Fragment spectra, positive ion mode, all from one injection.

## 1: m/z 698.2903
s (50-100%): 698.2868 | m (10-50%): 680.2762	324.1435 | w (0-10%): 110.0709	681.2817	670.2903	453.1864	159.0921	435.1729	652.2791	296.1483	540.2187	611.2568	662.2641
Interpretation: C31H40N9O10+; most likely C31H39N9O10 as [M+H]+. No structure assigned. Likely class: Carboxylic acids and derivatives.
Chance of each structure for C31H39N9O10 [M+H]+: 0.05 CC1NC(=O)C(CO)NC(=O)C(Cc2cnc[nH]2)NC(=O)C(Cc2c[nH]c3ccccc23)NC(=O)C(CCC(=O)O)NC(=O)C(CO)NC1=O (in silico) | 0.05 CC1NC(=O)C(CO)NC(=O)C(CCC(=O)O)NC(=O)C(Cc2c[nH]c3ccccc23)NC(=O)C(Cc2cnc[nH]2)NC(=O)C(CO)NC1=O (in silico) | 0.90 other
Peaks: 698.2868: C31H40N9O10+ (precursor) | 680.2762: C31H38N9O9+ loss of H2O | 670.2903: C30H40N9O9+ loss of CO | 662.2641: C31H36N9O8+ loss of 2 H2O | 652.2791: C30H38N9O8+ loss of CH2O2 | 611.2568: C28H35N8O8+ loss of C3H5NO2 | 540.2187: C25H30N7O7+ | 296.1483: C15H22NO5+ | 159.0921: C10H11N2+ | 110.0709: C5H8N3+

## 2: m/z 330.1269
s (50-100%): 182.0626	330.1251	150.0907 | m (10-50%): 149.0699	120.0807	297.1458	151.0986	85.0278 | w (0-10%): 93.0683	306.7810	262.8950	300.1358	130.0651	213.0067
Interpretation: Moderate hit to Ufiprazole, COc1ccc2nc(SCc3ncc(C)c(OC)c3C)[nH]c2c1; C17H19N3O2S as [M+H]+. The formula is firmer than the structure. Class: Benzimidazoles. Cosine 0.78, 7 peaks.
Peaks: 330.1251: C17H20N3O2S+ (precursor) | 297.1458: C17H19N3O2+• | 182.0626: C9H12NOS+ | 151.0986: C9H13NO+• | 150.0907: C9H12NO+ | 149.0699: C8H9N2O+ | 120.0807: C8H10N+

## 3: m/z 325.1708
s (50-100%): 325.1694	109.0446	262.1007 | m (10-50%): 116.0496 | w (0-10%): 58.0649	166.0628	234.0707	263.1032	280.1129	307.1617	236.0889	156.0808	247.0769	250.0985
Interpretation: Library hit: Citalopram; C20H21FN2O; [M+H]+; CN(C)CCCC1(c2ccc(F)cc2)OCc2cc(C#N)ccc21. Compound class: Benzenoids > Benzene and substituted derivatives.
Peaks: 325.1694: C20H22FN2O+ (precursor) | 280.1129: C18H15FNO+ loss of C2H7N | 262.1007: C18H13FN+ loss of C2H9NO | 109.0446: C7H6F+ fluorobenzyl | 58.0649: C3H8N+ dimethyliminium

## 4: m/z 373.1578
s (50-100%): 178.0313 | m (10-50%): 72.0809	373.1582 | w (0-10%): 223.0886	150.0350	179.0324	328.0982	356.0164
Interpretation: Best structure, with high confidence: Desacetyldiltiazem, COc1ccc(C2Sc3ccccc3N(CCN(C)C)C(=O)C2O)cc1 (C20H24N2O3S, [M+H]+). Likely class: Benzothiazepines.
Chance of each structure for C20H24N2O3S [M+H]+: 0.98 Desacetyldiltiazem, COc1ccc(C2Sc3ccccc3N(CCN(C)C)C(=O)C2O)cc1 | 0.02 other
Peaks: 373.1582: C20H25N2O3S+ (precursor) | 223.0886: C11H15N2OS+ | 178.0313: C9H8NOS+ | 72.0809: C4H10N+ (*CCN(C)C)

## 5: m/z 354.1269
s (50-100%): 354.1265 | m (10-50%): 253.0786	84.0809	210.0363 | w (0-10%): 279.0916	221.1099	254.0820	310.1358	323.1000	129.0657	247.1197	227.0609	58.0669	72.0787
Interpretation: C19H20N3O2S+; most likely C19H19N3O2S as [M+H]+. No structure assigned. Likely class: Benzothiazepines.
Chance of each structure for C19H19N3O2S [M+H]+: 0.20 O=C(O)CN1CCN(C2=Nc3ccccc3Sc3ccccc32)CC1 (in silico) | 0.80 other
Peaks: 354.1265: C19H20N3O2S+ (precursor) | 310.1358: C18H20N3S+ loss of CO2 | 253.0786: C15H13N2S+ | 210.0363: C13H8NS+ | 129.0657: C5H9N2O2+ | 84.0809: C5H10N+

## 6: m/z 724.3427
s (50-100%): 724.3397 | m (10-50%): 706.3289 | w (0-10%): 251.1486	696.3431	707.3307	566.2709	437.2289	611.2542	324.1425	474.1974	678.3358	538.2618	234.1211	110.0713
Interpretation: C34H46N9O9+; most likely C34H45N9O9 as [M+H]+. No structure assigned. Likely class: Carboxylic acids and derivatives.
Chance of each structure for C34H45N9O9 [M+H]+: 0.06 CCC(C)C1NC(=O)C(Cc2cnc[nH]2)NC(=O)C(Cc2c[nH]c3ccccc23)NC(=O)C(CCC(=O)O)NC(=O)C(CO)NC(=O)C(C)NC1=O (in silico) | 0.04 CC(C)CC1NC(=O)C(C)NC(=O)C(CO)NC(=O)C(CCC(=O)O)NC(=O)C(Cc2c[nH]c3ccccc23)NC(=O)C(Cc2cnc[nH]2)NC1=O (in silico) | 0.90 other
Peaks: 724.3397: C34H46N9O9+ (precursor) | 706.3289: C34H44N9O8+ loss of H2O | 696.3431: C33H46N9O8+ loss of CO | 678.3358: C33H44N9O7+ loss of CH2O2 | 611.2542: C28H35N8O8+ | 538.2618: C23H36N7O8+ | 324.1425: C16H22NO6+ | 110.0713: C5H8N3+

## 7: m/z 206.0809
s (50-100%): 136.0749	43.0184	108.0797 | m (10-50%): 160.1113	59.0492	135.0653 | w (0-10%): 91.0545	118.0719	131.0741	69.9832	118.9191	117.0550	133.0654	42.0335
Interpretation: Composition C11H12NO3+; not identified further.
Chance of each structure for C11H11NO3 [M+H]+: 0.10 N-(4-acetylphenyl)-2-oxopropanamide, CC(=O)C(=O)Nc1ccc(C(C)=O)cc1 | 0.90 other
Peaks: 136.0749: C8H10NO+ loss of C3H2O2 | 133.0654: C9H9O+ loss of C2H3NO2 | 117.0550: C5H9O3+ loss of C6H3N | 108.0797: C7H10N+ loss of C4H2O3 | 91.0545: C7H7+ | 59.0492: C3H7O+ | 43.0184: C2H3O+ | 42.0335: C2H4N+

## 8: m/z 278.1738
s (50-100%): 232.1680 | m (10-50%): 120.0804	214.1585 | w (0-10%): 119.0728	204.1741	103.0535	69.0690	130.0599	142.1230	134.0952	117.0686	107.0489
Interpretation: C16H24NO3+; most likely C16H23NO3 as [M+H]+. No structure assigned. Likely class: Carboxylic acids and derivatives.
Chance of each structure for C16H23NO3 [M+H]+: 0.18 CCCCCC(=O)CNC(Cc1ccccc1)C(=O)O (in silico) | 0.82 other
Peaks: 232.1680: C15H22NO+ loss of CH2O2 | 214.1585: C15H20N+ loss of CH2O2 + H2O | 204.1741: C14H22N+ loss of C2H2O3 | 120.0804: C8H10N+

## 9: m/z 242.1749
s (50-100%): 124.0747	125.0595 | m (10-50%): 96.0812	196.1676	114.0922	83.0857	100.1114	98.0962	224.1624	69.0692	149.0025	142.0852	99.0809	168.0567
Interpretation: Composition C13H24NO3+; not identified further.
Peaks: 142.0852: C7H12NO2+ | 125.0595: C7H9O2+ | 124.0747: C7H10NO+ | 100.1114: C6H14N+ | 99.0809: C6H11O+ | 98.0962: C6H12N+ | 96.0812: C6H10N+ | 83.0857: C6H11+ | 69.0692: C5H9+

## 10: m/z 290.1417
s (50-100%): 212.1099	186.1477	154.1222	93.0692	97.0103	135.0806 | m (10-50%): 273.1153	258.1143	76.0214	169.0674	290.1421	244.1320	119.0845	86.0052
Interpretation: Composition C13H24NO4S+; not identified further. Likely class: Carboxylic acids and derivatives.
Peaks: 290.1421: C13H24NO4S+ (precursor) | 273.1153: C13H21O4S+ loss of NH3 | 258.1143: C12H20NO3S+ loss of CH4O | 212.1099: C11H18NOS+ loss of C2H6O3 | 186.1477: C10H20NO2+ | 169.0674: C9H13OS+ | 154.1222: C9H16NO+ | 135.0806: C9H11O+ | 119.0845: C9H11+ | 97.0103: C5H5S+ | 93.0692: C7H9+ | 86.0052: C3H4NS+ | 76.0214: C2H6NS+

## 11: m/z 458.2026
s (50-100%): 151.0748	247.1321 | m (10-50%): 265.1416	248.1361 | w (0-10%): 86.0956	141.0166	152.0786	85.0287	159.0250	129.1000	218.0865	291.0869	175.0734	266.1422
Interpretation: C21H32NO10+; most likely C21H28O10 as [M+NH4]+. No structure assigned. Likely class: Organooxygen compounds.
Chance of each structure for C21H28O10 [M+NH4]+: 0.45 gamma-CEHC glucuronide, Cc1c(OC2OC(C(=O)O)C(O)C(O)C2O)cc2c(c1C)OC(C)(CCC(=O)O)CC2 | 0.55 other
Peaks: 265.1416: C15H21O4+ | 247.1321: C15H19O3+ | 151.0748: C9H11O2+ | 85.0287: C4H5O2+

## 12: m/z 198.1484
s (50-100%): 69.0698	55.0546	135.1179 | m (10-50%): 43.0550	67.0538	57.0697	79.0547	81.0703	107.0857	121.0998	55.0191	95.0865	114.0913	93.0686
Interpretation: Composition C11H20NO2+; not identified further.
Chance of each structure for C11H19NO2 [M+H]+: 0.13 azacyclododecane-2,12-dione, O=C1CCCCCCCCCC(=O)N1 | 0.87 other
Peaks: 114.0913: C6H12NO+ loss of C5H8O | 107.0857: C8H11+ loss of C3H9NO2 | 81.0703: C6H9+ | 79.0547: C6H7+ | 69.0698: C5H9+ | 67.0538: C5H7+ | 57.0697: C4H9+ | 55.0546: C4H7+ | 43.0550: C3H7+

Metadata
Species: Homo sapiens
Instrument: 6545 Q-TOF LC/MS
Project: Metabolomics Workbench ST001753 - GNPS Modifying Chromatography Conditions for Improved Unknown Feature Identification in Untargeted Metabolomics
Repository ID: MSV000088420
